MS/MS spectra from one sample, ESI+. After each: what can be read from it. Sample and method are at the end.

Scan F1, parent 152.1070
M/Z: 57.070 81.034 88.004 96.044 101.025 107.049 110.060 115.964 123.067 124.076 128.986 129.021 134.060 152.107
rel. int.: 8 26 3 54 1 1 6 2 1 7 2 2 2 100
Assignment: Assigned ions: 96.044 C5H6NO+, 81.034 C5H5O+, 57.070 C4H9+. Ion formula C9H14NO+; adduct and structure open. Retention time: 1.0 min.
Possible structures for C9H13NO [M+H]+ (probability): N-butyl-1-(furan-2-yl)methanimine, CCCCN=Cc1ccco1 46%; 1-(furan-2-yl)-N-isobutylmethanimine, CC(C)CN=Cc1ccco1 9%; not listed 45%

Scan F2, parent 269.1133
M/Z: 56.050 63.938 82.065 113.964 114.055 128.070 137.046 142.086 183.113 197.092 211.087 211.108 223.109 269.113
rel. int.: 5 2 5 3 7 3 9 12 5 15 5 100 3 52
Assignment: Main product ions: 211.108 C10H15N2O3+, 197.092 C9H13N2O3+. Likely formula C12H16N2O5 ([M+H]+, ion C12H17N2O5+). Retention time: 1.1 min.

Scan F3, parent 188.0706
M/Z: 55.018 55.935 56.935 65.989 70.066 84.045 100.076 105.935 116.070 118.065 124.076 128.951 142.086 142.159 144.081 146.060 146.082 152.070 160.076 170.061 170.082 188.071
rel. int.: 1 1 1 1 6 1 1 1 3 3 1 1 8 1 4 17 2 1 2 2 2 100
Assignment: Fragments: 170.061 C11H8NO+, 160.076 C10H10NO+, 146.060 C9H8NO+, 144.081 C10H10N+, 118.065 C8H8N+, 84.045 C4H6NO+. Ion formula C11H10NO2+; adduct and structure open. Retention time: 1.2 min.

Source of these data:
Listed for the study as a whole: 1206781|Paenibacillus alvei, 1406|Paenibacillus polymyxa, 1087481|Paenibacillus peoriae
MS platform: Q Exactive
This injection: time: 2 days; treatment: uninoculated control; extract: methanol-water 1:1; material: spent coffee grounds; method: C18 positive mode Q Exactive
Dataset: Paenibacillus in spent coffee grounds
